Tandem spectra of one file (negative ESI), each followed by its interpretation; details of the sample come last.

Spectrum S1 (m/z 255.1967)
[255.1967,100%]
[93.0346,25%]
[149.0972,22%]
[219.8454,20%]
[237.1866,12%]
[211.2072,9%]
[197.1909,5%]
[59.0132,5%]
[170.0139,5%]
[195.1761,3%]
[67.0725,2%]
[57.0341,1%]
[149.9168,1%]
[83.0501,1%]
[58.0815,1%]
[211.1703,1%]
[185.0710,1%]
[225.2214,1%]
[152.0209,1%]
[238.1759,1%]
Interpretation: The ion is C15H27O3-.

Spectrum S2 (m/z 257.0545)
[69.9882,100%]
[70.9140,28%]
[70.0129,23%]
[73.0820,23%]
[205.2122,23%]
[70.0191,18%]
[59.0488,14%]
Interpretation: No confident match or formula.

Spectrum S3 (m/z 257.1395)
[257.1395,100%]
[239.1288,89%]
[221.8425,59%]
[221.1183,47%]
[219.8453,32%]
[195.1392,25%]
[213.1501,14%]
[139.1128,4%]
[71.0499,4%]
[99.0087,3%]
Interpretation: Ion C13H21O5-, likely [M-H]- of C13H22O5; structure open.
Ranked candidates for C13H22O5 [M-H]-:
- O=C(O)CCCCCCCCC(=O)CCC(=O)O (in silico) (11%)
- 7-oxotridecanedioic acid, O=C(O)CCCCCC(=O)CCCCCC(=O)O (4%)
- 6-oxotridecanedioic acid, O=C(O)CCCCCCC(=O)CCCCC(=O)O (4%)
- something else (81%)

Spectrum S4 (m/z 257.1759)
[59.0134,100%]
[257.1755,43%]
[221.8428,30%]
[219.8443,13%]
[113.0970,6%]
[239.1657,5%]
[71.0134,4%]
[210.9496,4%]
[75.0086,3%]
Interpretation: Assigned ions: 239.1657 C14H23O3-, 113.0970 C7H13O-, 59.0134 C2H3O2-. The ion is C14H25O4-.

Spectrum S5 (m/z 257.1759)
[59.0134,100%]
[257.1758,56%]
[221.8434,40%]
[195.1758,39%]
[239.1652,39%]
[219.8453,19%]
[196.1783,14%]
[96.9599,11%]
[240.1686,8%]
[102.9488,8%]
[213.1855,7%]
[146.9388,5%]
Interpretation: Ion C14H25O4-, likely [M-H]- of C14H26O4; structure open.

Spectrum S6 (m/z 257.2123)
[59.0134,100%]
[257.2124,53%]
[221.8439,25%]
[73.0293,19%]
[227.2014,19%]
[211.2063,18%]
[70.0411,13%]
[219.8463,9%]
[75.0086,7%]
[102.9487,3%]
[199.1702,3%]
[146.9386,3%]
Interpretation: The ion is C15H29O3-.

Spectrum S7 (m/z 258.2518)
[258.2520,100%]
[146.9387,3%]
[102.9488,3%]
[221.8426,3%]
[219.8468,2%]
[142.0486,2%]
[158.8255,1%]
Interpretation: Not annotated.

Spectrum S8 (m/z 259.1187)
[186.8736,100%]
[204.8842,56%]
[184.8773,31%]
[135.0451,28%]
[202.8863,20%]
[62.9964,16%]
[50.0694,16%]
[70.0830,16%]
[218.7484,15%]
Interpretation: Not annotated.

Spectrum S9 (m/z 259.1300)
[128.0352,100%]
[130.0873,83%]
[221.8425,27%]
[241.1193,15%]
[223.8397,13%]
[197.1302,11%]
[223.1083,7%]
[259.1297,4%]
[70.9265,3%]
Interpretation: The ion is C11H19N2O5-.

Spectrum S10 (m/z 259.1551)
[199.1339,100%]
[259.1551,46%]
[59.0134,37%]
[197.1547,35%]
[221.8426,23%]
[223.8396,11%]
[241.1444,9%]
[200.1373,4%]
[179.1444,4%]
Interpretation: The ion is C13H23O5-.

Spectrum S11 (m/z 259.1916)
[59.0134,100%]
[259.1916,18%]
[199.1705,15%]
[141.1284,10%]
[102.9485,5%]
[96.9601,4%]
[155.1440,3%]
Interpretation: Assigned ions: 199.1705 C12H23O2-, 141.1284 C9H17O-, 59.0134 C2H3O2-. The ion is C14H27O4-.

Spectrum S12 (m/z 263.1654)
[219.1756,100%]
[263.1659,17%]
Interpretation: Ion C16H23O3-, likely [M-H]- of C16H24O3; structure open.
Ranked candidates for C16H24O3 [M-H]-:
- 2-(3,5-ditert-butyl-4-hydroxyphenyl)acetic acid, CC(C)(C)c1cc(CC(=O)O)cc(C(C)(C)C)c1O (14%)
- something else (86%)

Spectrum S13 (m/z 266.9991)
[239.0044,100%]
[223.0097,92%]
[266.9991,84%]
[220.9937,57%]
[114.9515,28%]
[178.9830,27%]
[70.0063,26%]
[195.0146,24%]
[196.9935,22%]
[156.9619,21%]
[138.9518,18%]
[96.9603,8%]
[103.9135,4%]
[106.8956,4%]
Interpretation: Precursor ion composition C7H7O11-; no structure assigned.

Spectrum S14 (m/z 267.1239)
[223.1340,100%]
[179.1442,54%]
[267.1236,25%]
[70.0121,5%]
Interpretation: Peaks explained: 223.1340 C13H19O3-, 179.1442 C12H19O-. Ion C14H19O5-, likely [M-H]- of C14H20O5; structure open.
Ranked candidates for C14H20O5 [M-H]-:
- CCCCCc1oc(CCC(=O)O)c(C(=O)O)c1C (45%)
- 2-(2-carboxyethyl)-4,5-dipropylfuran-3-carboxylic acid, CCCc1oc(CCC(=O)O)c(C(=O)O)c1CCC (4%)
- something else (51%)

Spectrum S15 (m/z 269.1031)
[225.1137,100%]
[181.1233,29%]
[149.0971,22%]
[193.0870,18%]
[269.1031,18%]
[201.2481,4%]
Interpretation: Assigned ions: 225.1137 C12H17O4-, 181.1233 C11H17O2-, 149.0971 C10H13O-. Ion C13H17O6-, likely [M-H]- of C13H18O6; structure open.

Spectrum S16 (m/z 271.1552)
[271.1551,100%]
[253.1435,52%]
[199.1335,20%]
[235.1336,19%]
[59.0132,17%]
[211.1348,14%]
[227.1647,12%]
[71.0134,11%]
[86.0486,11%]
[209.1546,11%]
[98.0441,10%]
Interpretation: Assigned ions: 253.1435 C14H21O4-, 235.1336 C14H19O3-, 199.1335 C11H19O3-. The ion is C14H23O5-.

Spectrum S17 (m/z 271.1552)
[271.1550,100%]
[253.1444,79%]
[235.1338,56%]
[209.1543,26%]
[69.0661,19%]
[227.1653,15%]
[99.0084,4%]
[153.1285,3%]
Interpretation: Fragment formulas: 253.1444 C14H21O4-, 235.1338 C14H19O3-, 209.1543 C13H21O2-. Ion C14H23O5-, likely [M-H]- of C14H24O5; structure open.
Ranked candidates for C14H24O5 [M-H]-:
- O=C(O)CCCCCCCCCC(=O)CCC(=O)O (in silico) (12%)
- 4-(4-methyl-5-oxohexyl)heptanedioic acid, CC(=O)C(C)CCCC(CCC(=O)O)CCC(=O)O (4%)
- something else (84%)

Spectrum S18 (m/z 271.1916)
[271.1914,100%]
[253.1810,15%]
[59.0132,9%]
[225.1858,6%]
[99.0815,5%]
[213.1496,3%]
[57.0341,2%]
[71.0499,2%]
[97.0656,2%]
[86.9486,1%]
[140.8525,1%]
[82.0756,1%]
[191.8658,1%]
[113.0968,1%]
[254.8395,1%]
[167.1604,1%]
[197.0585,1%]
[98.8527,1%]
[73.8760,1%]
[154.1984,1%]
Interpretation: The ion is C15H27O4-.

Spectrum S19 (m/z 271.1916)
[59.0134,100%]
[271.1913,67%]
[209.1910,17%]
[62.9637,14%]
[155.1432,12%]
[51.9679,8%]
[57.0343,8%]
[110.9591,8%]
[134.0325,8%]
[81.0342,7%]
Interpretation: Peaks explained: 209.1910 C14H25O-, 155.1432 C10H19O-, 59.0134 C2H3O2-. The ion is C15H27O4-.

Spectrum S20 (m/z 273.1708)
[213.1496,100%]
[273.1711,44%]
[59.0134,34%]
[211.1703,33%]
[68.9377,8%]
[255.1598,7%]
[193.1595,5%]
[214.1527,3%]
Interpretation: Fragments: 213.1496 C12H21O3-, 59.0134 C2H3O2-. The ion is C14H25O5-.

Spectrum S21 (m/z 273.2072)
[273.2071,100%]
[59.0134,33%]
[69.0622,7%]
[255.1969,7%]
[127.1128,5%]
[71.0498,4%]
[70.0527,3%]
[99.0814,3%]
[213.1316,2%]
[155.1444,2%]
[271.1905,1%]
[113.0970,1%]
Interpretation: The ion is C15H29O4-.

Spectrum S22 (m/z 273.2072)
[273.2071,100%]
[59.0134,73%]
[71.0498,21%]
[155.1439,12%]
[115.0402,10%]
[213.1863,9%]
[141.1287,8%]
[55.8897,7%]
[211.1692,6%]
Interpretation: Main product ions: 213.1863 C13H25O2-, 155.1439 C10H19O-, 141.1287 C9H17O-, 115.0402 C5H7O3-, 71.0498 C4H7O-, 59.0134 C2H3O2-. The ion is C15H29O4-.

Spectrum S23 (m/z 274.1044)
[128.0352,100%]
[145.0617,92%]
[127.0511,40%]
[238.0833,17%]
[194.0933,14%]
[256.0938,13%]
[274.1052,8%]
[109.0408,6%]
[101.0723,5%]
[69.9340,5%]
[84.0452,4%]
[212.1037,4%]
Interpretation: Main product ions: 145.0617 C5H9N2O3-, 128.0352 C5H6NO3-, 127.0511 C5H7N2O2-. The ion is C10H16N3O6-.

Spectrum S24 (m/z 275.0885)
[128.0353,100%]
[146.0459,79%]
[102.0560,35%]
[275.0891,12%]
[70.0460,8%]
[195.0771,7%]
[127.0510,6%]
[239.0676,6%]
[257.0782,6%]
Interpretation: Fragments: 146.0459 C5H8NO4-, 128.0353 C5H6NO3-, 102.0560 C4H8NO2-. The ion is C10H15N2O7-. Class: Carboxylic acids and derivatives.

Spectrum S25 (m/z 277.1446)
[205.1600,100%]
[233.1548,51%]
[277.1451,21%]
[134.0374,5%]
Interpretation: Fragment formulas: 233.1548 C15H21O2-, 205.1600 C14H21O-. Ion C16H21O4-, likely [M-H]- of C16H22O4; structure open.
Ranked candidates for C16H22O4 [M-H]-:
- CC1(C)CCCC2(C)C3C(=CCC12)C(=O)OC3OC=O (12%)
- Octyl hydrogen phthalate, CCCCCCCCOC(=O)c1ccccc1C(=O)O (3%)
- CC1=C(C(=O)C(=O)O)C(C)(C=O)CC2CC(C)(C)CC12 (3%)
- something else (82%)
